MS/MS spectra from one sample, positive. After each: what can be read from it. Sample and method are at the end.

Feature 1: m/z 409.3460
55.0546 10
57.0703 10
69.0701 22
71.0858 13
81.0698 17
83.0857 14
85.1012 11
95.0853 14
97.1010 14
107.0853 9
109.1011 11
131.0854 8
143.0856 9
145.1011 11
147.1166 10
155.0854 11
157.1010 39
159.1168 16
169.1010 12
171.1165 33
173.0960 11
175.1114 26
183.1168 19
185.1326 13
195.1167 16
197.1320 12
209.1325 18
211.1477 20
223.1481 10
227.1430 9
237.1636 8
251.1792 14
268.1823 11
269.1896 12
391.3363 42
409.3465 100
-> The ion is C29H45O+. (p = 1.00). Eluted at 7.4 min.
Annotated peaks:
55.0546: C4H7+
57.0703: C4H9+
69.0701: C5H9+
71.0858: C5H11+
81.0698: C6H9+
83.0857: C6H11+
85.1012: C6H13+
95.0853: C7H11+
97.1010: C7H13+
107.0853: C8H11+
109.1011: C8H13+
131.0854: C10H11+
143.0856: C11H11+
145.1011: C11H13+
147.1166: C11H15+
155.0854: C12H11+
157.1010: C12H13+
159.1168: C12H15+
169.1010: C13H13+
171.1165: C13H15+
173.0960: C12H13O+
175.1114: C12H15O+
183.1168: C14H15+
185.1326: C14H17+
195.1167: C15H15+
197.1320: C15H17+
209.1325: C16H17+
211.1477: C16H19+ loss of C13H26O
223.1481: C17H19+ loss of C12H26O
227.1430: C16H19O+ loss of C13H26
237.1636: C18H21+ loss of C11H24O
251.1792: C19H23+ loss of C10H22O
268.1823: C19H24O+•
269.1896: C19H25O+ loss of C10H20
391.3363: C29H43+ loss of H2O
409.3465: C29H45O+ precursor

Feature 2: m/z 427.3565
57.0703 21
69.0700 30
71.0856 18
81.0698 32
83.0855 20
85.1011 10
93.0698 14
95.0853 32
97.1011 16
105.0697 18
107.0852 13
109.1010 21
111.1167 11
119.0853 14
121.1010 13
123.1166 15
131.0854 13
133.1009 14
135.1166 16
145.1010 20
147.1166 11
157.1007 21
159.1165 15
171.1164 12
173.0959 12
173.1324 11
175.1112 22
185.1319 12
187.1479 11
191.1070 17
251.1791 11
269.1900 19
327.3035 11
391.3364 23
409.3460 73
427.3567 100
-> The ion is C29H47O2+. (p = 0.99). Eluted at 7.4 min.
Annotated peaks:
57.0703: C4H9+
69.0700: C5H9+
71.0856: C5H11+
81.0698: C6H9+
83.0855: C6H11+
85.1011: C6H13+
93.0698: C7H9+
95.0853: C7H11+
97.1011: C7H13+
105.0697: C8H9+
107.0852: C8H11+
109.1010: C8H13+
111.1167: C8H15+
119.0853: C9H11+
121.1010: C9H13+
123.1166: C9H15+
131.0854: C10H11+
133.1009: C10H13+
135.1166: C10H15+
145.1010: C11H13+
147.1166: C11H15+
157.1007: C12H13+
159.1165: C12H15+
171.1164: C13H15+
173.0959: C12H13O+
173.1324: C13H17+
175.1112: C12H15O+
185.1319: C14H17+
187.1479: C14H19+
191.1070: C12H15O2+
269.1900: C19H25O+ loss of C10H22O
327.3035: C24H39+ loss of C5H8O2
391.3364: C29H43+ loss of 2 H2O
409.3460: C29H45O+ loss of H2O
427.3567: C29H47O2+ precursor

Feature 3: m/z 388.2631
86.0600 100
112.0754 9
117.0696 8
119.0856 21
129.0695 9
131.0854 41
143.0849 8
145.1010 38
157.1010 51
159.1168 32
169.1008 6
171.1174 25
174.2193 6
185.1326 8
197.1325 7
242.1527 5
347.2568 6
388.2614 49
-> The ion is C27H34NO+. (p = 0.96). Eluted at 7.4 min.
Annotated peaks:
86.0600: C4H8NO+
112.0754: C6H10NO+
117.0696: C9H9+
119.0856: C9H11+
129.0695: C10H9+
131.0854: C10H11+
143.0849: C11H11+
145.1010: C11H13+
157.1010: C12H13+
159.1168: C12H15+
169.1008: C13H13+
171.1174: C13H15+
185.1326: C14H17+
197.1325: C15H17+ loss of C12H17NO
242.1527: C16H20NO+ loss of C11H14
388.2614: C27H34NO+ precursor

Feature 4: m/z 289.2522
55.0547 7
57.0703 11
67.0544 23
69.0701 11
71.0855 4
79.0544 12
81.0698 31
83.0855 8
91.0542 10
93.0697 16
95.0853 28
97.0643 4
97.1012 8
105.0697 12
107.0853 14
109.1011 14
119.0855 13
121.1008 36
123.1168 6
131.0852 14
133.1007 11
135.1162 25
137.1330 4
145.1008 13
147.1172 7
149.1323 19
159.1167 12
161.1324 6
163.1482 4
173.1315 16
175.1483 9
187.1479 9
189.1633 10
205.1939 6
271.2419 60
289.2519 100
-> The ion is C20H33O+. Class: Fatty Acyls. (p = 1.00). Eluted at 7.5 min.
Annotated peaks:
55.0547: C4H7+
57.0703: C4H9+
67.0544: C5H7+
69.0701: C5H9+
71.0855: C5H11+
79.0544: C6H7+
81.0698: C6H9+
83.0855: C6H11+
91.0542: C7H7+ loss of C13H26O
93.0697: C7H9+ loss of C13H24O
95.0853: C7H11+ loss of C13H22O
97.0643: C6H9O+ loss of C14H24
97.1012: C7H13+ loss of C13H20O
105.0697: C8H9+ loss of C12H24O
107.0853: C8H11+ loss of C12H22O
109.1011: C8H13+ loss of C12H20O
119.0855: C9H11+ loss of C11H22O
121.1008: C9H13+ loss of C11H20O
123.1168: C9H15+ loss of C11H18O
131.0852: C10H11+ loss of C10H22O
133.1007: C10H13+ loss of C10H20O
135.1162: C10H15+ loss of C10H18O
137.1330: C10H17+ loss of C10H16O
145.1008: C11H13+ loss of C9H20O
147.1172: C11H15+ loss of C9H18O
149.1323: C11H17+ loss of C9H16O
159.1167: C12H15+ loss of C8H18O
161.1324: C12H17+ loss of C8H16O
163.1482: C12H19+ loss of C8H14O
173.1315: C13H17+ loss of C7H16O
175.1483: C13H19+ loss of C7H14O
187.1479: C14H19+ loss of C6H14O
189.1633: C14H21+ loss of C6H12O
205.1939: C15H25+ loss of C5H8O
271.2419: C20H31+ loss of H2O
289.2519: C20H33O+ precursor

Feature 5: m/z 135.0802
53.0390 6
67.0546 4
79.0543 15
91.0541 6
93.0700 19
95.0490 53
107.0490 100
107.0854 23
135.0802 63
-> The ion is C9H11O+. (p = 1.00). Eluted at 7.5 min.
Annotated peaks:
53.0390: C4H5+ loss of C5H6O
67.0546: C5H7+ loss of C4H4O
79.0543: C6H7+ loss of C3H4O
91.0541: C7H7+ loss of C2H4O
93.0700: C7H9+ loss of C2H2O
95.0490: C6H7O+ loss of C3H4
107.0490: C7H7O+ loss of C2H4
107.0854: C8H11+ loss of CO
135.0802: C9H11O+ precursor

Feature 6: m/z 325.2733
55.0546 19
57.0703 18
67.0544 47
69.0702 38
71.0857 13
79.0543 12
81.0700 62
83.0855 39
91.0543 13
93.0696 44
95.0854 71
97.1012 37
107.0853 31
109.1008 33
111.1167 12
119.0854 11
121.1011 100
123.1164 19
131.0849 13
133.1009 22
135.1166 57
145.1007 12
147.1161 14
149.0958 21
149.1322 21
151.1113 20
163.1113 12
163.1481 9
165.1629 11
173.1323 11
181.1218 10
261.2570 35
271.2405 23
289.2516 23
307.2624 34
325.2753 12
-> The ion is C20H37O3+. (p = 0.99). Eluted at 7.5 min.
Annotated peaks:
55.0546: C4H7+
57.0703: C4H9+
67.0544: C5H7+
69.0702: C5H9+
71.0857: C5H11+
79.0543: C6H7+
81.0700: C6H9+
83.0855: C6H11+
91.0543: C7H7+
93.0696: C7H9+
95.0854: C7H11+
97.1012: C7H13+
107.0853: C8H11+
109.1008: C8H13+
111.1167: C8H15+
119.0854: C9H11+
121.1011: C9H13+
123.1164: C9H15+
131.0849: C10H11+ loss of C10H26O3
133.1009: C10H13+ loss of C10H24O3
135.1166: C10H15+ loss of C10H22O3
145.1007: C11H13+ loss of C9H24O3
147.1161: C11H15+ loss of C9H22O3
149.0958: C10H13O+ loss of C10H24O2
149.1322: C11H17+ loss of C9H20O3
151.1113: C10H15O+ loss of C10H22O2
163.1113: C11H15O+ loss of C9H22O2
163.1481: C12H19+ loss of C8H18O3
165.1629: C12H21+ loss of C8H16O3
173.1323: C13H17+ loss of C7H20O3
181.1218: C11H17O2+ loss of C9H20O
261.2570: C19H33+ loss of CH2O2 + H2O
289.2516: C20H33O+ loss of 2 H2O
307.2624: C20H35O2+ loss of H2O
325.2753: C20H37O3+ precursor

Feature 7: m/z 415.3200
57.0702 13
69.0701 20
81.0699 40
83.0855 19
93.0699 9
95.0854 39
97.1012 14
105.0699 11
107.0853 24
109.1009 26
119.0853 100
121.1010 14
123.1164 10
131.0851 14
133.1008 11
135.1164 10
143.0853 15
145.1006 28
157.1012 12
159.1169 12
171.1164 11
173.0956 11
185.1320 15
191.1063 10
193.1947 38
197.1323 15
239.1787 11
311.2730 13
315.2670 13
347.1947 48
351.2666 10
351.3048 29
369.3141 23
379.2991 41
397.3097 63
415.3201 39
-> The ion is C27H43O3+. (p = 0.99). Eluted at 7.5 min.
Annotated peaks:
57.0702: C4H9+
69.0701: C5H9+
81.0699: C6H9+
83.0855: C6H11+
93.0699: C7H9+
95.0854: C7H11+
97.1012: C7H13+
105.0699: C8H9+
107.0853: C8H11+
109.1009: C8H13+
119.0853: C9H11+
121.1010: C9H13+
123.1164: C9H15+
131.0851: C10H11+
133.1008: C10H13+
135.1164: C10H15+
143.0853: C11H11+
145.1006: C11H13+
157.1012: C12H13+
159.1169: C12H15+
171.1164: C13H15+
173.0956: C12H13O+
185.1320: C14H17+
191.1063: C12H15O2+
193.1947: C14H25+
197.1323: C15H17+
239.1787: C18H23+ loss of C9H20O3
311.2730: C23H35+ loss of C4H8O3
315.2670: C22H35O+ loss of C5H8O2
351.3048: C26H39+ loss of CH2O2 + H2O
369.3141: C26H41O+ loss of CH2O2
379.2991: C27H39O+ loss of 2 H2O
397.3097: C27H41O2+ loss of H2O
415.3201: C27H43O3+ precursor

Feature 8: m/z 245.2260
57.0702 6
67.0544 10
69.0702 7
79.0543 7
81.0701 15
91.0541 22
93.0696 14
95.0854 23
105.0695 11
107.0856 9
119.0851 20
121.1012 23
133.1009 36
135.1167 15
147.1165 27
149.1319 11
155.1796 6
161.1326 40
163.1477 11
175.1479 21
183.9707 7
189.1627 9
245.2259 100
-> The ion is C18H29+. (p = 1.00). Eluted at 7.6 min.
Annotated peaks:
57.0702: C4H9+ loss of C14H20
67.0544: C5H7+ loss of C13H22
69.0702: C5H9+ loss of C13H20
79.0543: C6H7+ loss of C12H22
81.0701: C6H9+ loss of C12H20
91.0541: C7H7+ loss of C11H22
93.0696: C7H9+ loss of C11H20
95.0854: C7H11+ loss of C11H18
105.0695: C8H9+ loss of C10H20
107.0856: C8H11+ loss of C10H18
119.0851: C9H11+ loss of C9H18
121.1012: C9H13+ loss of C9H16
133.1009: C10H13+ loss of C8H16
135.1167: C10H15+ loss of C8H14
147.1165: C11H15+ loss of C7H14
149.1319: C11H17+ loss of C7H12
155.1796: C11H23+ loss of C7H6
161.1326: C12H17+ loss of C6H12
163.1477: C12H19+ loss of C6H10
175.1479: C13H19+ loss of C5H10
189.1627: C14H21+ loss of C4H8
245.2259: C18H29+ precursor

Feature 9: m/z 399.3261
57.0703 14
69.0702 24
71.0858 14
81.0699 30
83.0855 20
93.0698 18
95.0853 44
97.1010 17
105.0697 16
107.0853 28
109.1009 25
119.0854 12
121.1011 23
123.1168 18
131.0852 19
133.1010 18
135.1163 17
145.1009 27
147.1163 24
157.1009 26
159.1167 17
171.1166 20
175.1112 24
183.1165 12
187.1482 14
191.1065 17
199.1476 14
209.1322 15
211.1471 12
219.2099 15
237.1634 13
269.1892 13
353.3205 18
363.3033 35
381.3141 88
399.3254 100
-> Best ion formula, uncertain: C27H43O2+. (p = 0.89). Eluted at 7.6 min.
Annotated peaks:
57.0703: C4H9+
69.0702: C5H9+
71.0858: C5H11+
81.0699: C6H9+
83.0855: C6H11+
93.0698: C7H9+
95.0853: C7H11+
97.1010: C7H13+
105.0697: C8H9+
107.0853: C8H11+
109.1009: C8H13+
119.0854: C9H11+
121.1011: C9H13+
123.1168: C9H15+
131.0852: C10H11+
133.1010: C10H13+
135.1163: C10H15+
145.1009: C11H13+
147.1163: C11H15+
157.1009: C12H13+
159.1167: C12H15+
171.1166: C13H15+
175.1112: C12H15O+
183.1165: C14H15+
187.1482: C14H19+
191.1065: C12H15O2+
199.1476: C15H19+
209.1322: C16H17+ loss of C11H26O2
211.1471: C16H19+ loss of C11H24O2
219.2099: C16H27+ loss of C11H16O2
269.1892: C19H25O+ loss of C8H18O
353.3205: C26H41+ loss of CH2O2
363.3033: C27H39+ loss of 2 H2O
381.3141: C27H41O+ loss of H2O
399.3254: C27H43O2+ precursor
Possible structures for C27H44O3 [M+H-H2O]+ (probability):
0.05 Calcitriol, C=C1C(=CC=C2CCCC3(C)C2CCC3C(C)CCCC(C)(C)O)CC(O)CC1O
0.03 DHCEO, CC(C)CCCC(C)C1CCC2C3=CC(=O)C4(O)CC(O)CCC4(C)C3CCC21C
0.03 CC(C)CCCC(C)C1CCC2C3C(=O)C4OC45CC(O)CCC5(C)C3CCC12C
0.89 none of these

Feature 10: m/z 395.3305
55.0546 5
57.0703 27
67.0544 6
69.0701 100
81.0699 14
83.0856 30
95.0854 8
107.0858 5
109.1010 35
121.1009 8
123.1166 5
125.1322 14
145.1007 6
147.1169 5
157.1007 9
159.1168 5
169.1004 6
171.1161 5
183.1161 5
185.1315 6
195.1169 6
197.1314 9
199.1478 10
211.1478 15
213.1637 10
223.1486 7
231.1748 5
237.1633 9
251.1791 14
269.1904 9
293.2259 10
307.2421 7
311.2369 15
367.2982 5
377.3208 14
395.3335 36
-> The ion is C28H43O+. Class: Steroids and steroid derivatives. (p = 1.00). Eluted at 7.6 min.
Annotated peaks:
55.0546: C4H7+
57.0703: C4H9+
67.0544: C5H7+
69.0701: C5H9+
81.0699: C6H9+
83.0856: C6H11+
95.0854: C7H11+
107.0858: C8H11+
109.1010: C8H13+
121.1009: C9H13+
123.1166: C9H15+
125.1322: C9H17+
145.1007: C11H13+
147.1169: C11H15+
157.1007: C12H13+
159.1168: C12H15+
169.1004: C13H13+
171.1161: C13H15+
183.1161: C14H15+
185.1315: C14H17+
195.1169: C15H15+
197.1314: C15H17+ loss of C13H26O
199.1478: C15H19+ loss of C13H24O
211.1478: C16H19+ loss of C12H24O
213.1637: C16H21+ loss of C12H22O
223.1486: C17H19+ loss of C11H24O
231.1748: C16H23O+ loss of C12H20
237.1633: C18H21+ loss of C10H22O
251.1791: C19H23+ loss of C9H20O
269.1904: C19H25O+ loss of C9H18
293.2259: C22H29+ loss of C6H14O
307.2421: C23H31+ loss of C5H12O
311.2369: C22H31O+ loss of C6H12
367.2982: C26H39O+ loss of C2H4
377.3208: C28H41+ loss of H2O
395.3335: C28H43O+ precursor

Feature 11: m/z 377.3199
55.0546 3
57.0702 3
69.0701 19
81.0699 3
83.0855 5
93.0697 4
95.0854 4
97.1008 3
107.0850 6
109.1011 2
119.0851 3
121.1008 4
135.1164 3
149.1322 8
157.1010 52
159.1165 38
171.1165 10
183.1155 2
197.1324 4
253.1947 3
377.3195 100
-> The ion is C28H41+. (p = 0.99). Eluted at 7.6 min.
Annotated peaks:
55.0546: C4H7+
57.0702: C4H9+
69.0701: C5H9+
81.0699: C6H9+
83.0855: C6H11+
93.0697: C7H9+
95.0854: C7H11+
97.1008: C7H13+
107.0850: C8H11+
109.1011: C8H13+
119.0851: C9H11+
121.1008: C9H13+
135.1164: C10H15+
149.1322: C11H17+
157.1010: C12H13+
159.1165: C12H15+
171.1165: C13H15+
197.1324: C15H17+ loss of C13H24
253.1947: C19H25+ loss of C9H16
377.3195: C28H41+ precursor
Possible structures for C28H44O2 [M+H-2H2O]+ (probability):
0.06 CC1=C(C=CC2=CCCC3(C)C2CCC3C(C)C=CC(C)C(C)C)CC(O)CC1O
0.05 CC(C)C(C)C=CC(C)C1CCC2C3=C(CCC21C)C1(C)CCC(O)CC1(O)C=C3 (in silico)
0.89 none of these

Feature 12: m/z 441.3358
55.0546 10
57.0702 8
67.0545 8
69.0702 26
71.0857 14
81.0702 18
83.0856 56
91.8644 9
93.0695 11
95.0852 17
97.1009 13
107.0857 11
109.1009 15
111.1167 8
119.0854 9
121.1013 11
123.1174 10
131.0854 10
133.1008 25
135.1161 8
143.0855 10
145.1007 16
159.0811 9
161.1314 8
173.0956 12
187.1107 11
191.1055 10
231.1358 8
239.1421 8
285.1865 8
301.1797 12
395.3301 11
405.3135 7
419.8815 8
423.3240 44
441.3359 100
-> The ion is C29H45O3+. (p = 0.99). Eluted at 7.7 min.
Annotated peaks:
55.0546: C4H7+
57.0702: C4H9+
67.0545: C5H7+
69.0702: C5H9+
71.0857: C5H11+
81.0702: C6H9+
83.0856: C6H11+
93.0695: C7H9+
95.0852: C7H11+
97.1009: C7H13+
107.0857: C8H11+
109.1009: C8H13+
111.1167: C8H15+
119.0854: C9H11+
121.1013: C9H13+
123.1174: C9H15+
131.0854: C10H11+
133.1008: C10H13+
135.1161: C10H15+
143.0855: C11H11+
145.1007: C11H13+
159.0811: C11H11O+
161.1314: C12H17+
173.0956: C12H13O+
187.1107: C13H15O+
191.1055: C12H15O2+
239.1421: C17H19O+
301.1797: C19H25O3+ loss of C10H20
395.3301: C28H43O+ loss of CH2O2
405.3135: C29H41O+ loss of 2 H2O
423.3240: C29H43O2+ loss of H2O
441.3359: C29H45O3+ precursor
Possible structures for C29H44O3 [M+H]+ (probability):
0.10 CCC(C=CC(C)C1CCC2=C3C(=O)C4OC45CC(O)CCC5(C)C3CCC21C)C(C)C
0.90 none of these

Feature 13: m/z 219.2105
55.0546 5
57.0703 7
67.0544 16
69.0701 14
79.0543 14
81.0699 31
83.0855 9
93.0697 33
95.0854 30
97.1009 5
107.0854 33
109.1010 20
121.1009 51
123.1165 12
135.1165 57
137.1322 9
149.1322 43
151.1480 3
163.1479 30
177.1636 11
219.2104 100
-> The ion is C16H27+. (p = 1.00). Eluted at 7.7 min.
Annotated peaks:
55.0546: C4H7+ loss of C12H20
57.0703: C4H9+ loss of C12H18
67.0544: C5H7+ loss of C11H20
69.0701: C5H9+ loss of C11H18
79.0543: C6H7+ loss of C10H20
81.0699: C6H9+ loss of C10H18
83.0855: C6H11+ loss of C10H16
93.0697: C7H9+ loss of C9H18
95.0854: C7H11+ loss of C9H16
97.1009: C7H13+ loss of C9H14
107.0854: C8H11+ loss of C8H16
109.1010: C8H13+ loss of C8H14
121.1009: C9H13+ loss of C7H14
123.1165: C9H15+ loss of C7H12
135.1165: C10H15+ loss of C6H12
137.1322: C10H17+ loss of C6H10
149.1322: C11H17+ loss of C5H10
151.1480: C11H19+ loss of C5H8
163.1479: C12H19+ loss of C4H8
177.1636: C13H21+ loss of C3H6
219.2104: C16H27+ precursor

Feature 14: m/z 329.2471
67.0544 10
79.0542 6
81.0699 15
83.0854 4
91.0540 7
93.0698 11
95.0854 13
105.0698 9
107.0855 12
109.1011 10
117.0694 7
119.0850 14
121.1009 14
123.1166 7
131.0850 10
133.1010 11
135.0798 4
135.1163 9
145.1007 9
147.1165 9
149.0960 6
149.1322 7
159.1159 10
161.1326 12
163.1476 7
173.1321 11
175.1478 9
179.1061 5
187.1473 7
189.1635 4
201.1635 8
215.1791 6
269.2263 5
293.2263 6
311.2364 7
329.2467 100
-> The ion is C22H33O2+. Class: Fatty Acyls. (p = 1.00). Eluted at 7.8 min.
Annotated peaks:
67.0544: C5H7+
79.0542: C6H7+
81.0699: C6H9+
83.0854: C6H11+
91.0540: C7H7+
93.0698: C7H9+
95.0854: C7H11+
105.0698: C8H9+
107.0855: C8H11+
109.1011: C8H13+
117.0694: C9H9+
119.0850: C9H11+
121.1009: C9H13+
123.1166: C9H15+
131.0850: C10H11+ loss of C12H22O2
133.1010: C10H13+ loss of C12H20O2
135.0798: C9H11O+ loss of C13H22O
135.1163: C10H15+ loss of C12H18O2
145.1007: C11H13+ loss of C11H20O2
147.1165: C11H15+ loss of C11H18O2
149.0960: C10H13O+ loss of C12H20O
149.1322: C11H17+ loss of C11H16O2
159.1159: C12H15+ loss of C10H18O2
161.1326: C12H17+ loss of C10H16O2
163.1476: C12H19+ loss of C10H14O2
173.1321: C13H17+ loss of C9H16O2
175.1478: C13H19+ loss of C9H14O2
179.1061: C11H15O2+ loss of C11H18
187.1473: C14H19+ loss of C8H14O2
189.1635: C14H21+ loss of C8H12O2
201.1635: C15H21+ loss of C7H12O2
215.1791: C16H23+ loss of C6H10O2
269.2263: C20H29+ loss of C2H4O2
293.2263: C22H29+ loss of 2 H2O
311.2364: C22H31O+ loss of H2O
329.2467: C22H33O2+ precursor

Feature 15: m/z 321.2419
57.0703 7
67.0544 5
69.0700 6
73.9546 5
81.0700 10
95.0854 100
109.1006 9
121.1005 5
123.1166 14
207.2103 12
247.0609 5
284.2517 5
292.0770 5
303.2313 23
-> The ion is C20H33O3+. (p = 1.00). Eluted at 7.8 min.
Annotated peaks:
57.0703: C4H9+
67.0544: C5H7+
69.0700: C5H9+
81.0700: C6H9+
95.0854: C7H11+
109.1006: C8H13+
121.1005: C9H13+
123.1166: C9H15+ loss of C11H18O3
207.2103: C15H27+ loss of C5H6O3
303.2313: C20H31O2+ loss of H2O

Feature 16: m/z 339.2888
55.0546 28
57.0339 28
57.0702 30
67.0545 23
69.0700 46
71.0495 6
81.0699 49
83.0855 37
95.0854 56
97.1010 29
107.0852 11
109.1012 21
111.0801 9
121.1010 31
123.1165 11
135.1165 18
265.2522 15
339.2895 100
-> Ion C21H39O3+, likely [M+H-H2O]+ of C21H40O4; structure open. Class: Glycerolipids. (p = 0.96). Eluted at 7.8 min.
Annotated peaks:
55.0546: C4H7+
57.0339: C3H5O+
57.0702: C4H9+
67.0545: C5H7+
69.0700: C5H9+
71.0495: C4H7O+
81.0699: C6H9+
83.0855: C6H11+
95.0854: C7H11+
97.1010: C7H13+
107.0852: C8H11+
109.1012: C8H13+
111.0801: C7H11O+
121.1010: C9H13+
123.1165: C9H15+
135.1165: C10H15+
265.2522: C18H33O+ loss of C3H6O2
339.2895: C21H39O3+ precursor

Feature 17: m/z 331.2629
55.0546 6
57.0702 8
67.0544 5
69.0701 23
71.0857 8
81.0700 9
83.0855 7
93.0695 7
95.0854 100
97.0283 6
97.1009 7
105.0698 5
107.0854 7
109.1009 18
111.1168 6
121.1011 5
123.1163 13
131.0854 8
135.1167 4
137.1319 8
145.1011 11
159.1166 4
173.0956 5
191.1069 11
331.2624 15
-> The ion is C22H35O2+. (p = 1.00). Eluted at 7.9 min.
Annotated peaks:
55.0546: C4H7+
57.0702: C4H9+
67.0544: C5H7+
69.0701: C5H9+
71.0857: C5H11+
81.0700: C6H9+
83.0855: C6H11+
93.0695: C7H9+
95.0854: C7H11+
97.0283: C5H5O2+
97.1009: C7H13+
105.0698: C8H9+
107.0854: C8H11+
109.1009: C8H13+
111.1168: C8H15+
121.1011: C9H13+
123.1163: C9H15+
131.0854: C10H11+
135.1167: C10H15+ loss of C12H20O2
137.1319: C10H17+ loss of C12H18O2
145.1011: C11H13+ loss of C11H22O2
159.1166: C12H15+ loss of C10H20O2
173.0956: C12H13O+ loss of C10H22O
191.1069: C12H15O2+ loss of C10H20
331.2624: C22H35O2+ precursor

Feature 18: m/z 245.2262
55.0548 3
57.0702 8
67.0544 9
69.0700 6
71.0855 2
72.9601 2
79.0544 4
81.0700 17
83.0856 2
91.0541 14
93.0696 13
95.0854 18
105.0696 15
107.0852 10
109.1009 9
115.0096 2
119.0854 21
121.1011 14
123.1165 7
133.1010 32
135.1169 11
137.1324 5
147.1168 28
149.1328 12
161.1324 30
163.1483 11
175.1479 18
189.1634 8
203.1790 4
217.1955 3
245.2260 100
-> The ion is C18H29+. (p = 1.00). Eluted at 8.0 min.
Annotated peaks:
55.0548: C4H7+ loss of C14H22
57.0702: C4H9+ loss of C14H20
67.0544: C5H7+ loss of C13H22
69.0700: C5H9+ loss of C13H20
71.0855: C5H11+ loss of C13H18
79.0544: C6H7+ loss of C12H22
81.0700: C6H9+ loss of C12H20
83.0856: C6H11+ loss of C12H18
91.0541: C7H7+ loss of C11H22
93.0696: C7H9+ loss of C11H20
95.0854: C7H11+ loss of C11H18
105.0696: C8H9+ loss of C10H20
107.0852: C8H11+ loss of C10H18
109.1009: C8H13+ loss of C10H16
119.0854: C9H11+ loss of C9H18
121.1011: C9H13+ loss of C9H16
123.1165: C9H15+ loss of C9H14
133.1010: C10H13+ loss of C8H16
135.1169: C10H15+ loss of C8H14
137.1324: C10H17+ loss of C8H12
147.1168: C11H15+ loss of C7H14
149.1328: C11H17+ loss of C7H12
161.1324: C12H17+ loss of C6H12
163.1483: C12H19+ loss of C6H10
175.1479: C13H19+ loss of C5H10
189.1634: C14H21+ loss of C4H8
203.1790: C15H23+ loss of C3H6
217.1955: C16H25+ loss of C2H4
245.2260: C18H29+ precursor

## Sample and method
Source given for the study: environmental samples
Mass spectrometer: Q Exactive
Sample: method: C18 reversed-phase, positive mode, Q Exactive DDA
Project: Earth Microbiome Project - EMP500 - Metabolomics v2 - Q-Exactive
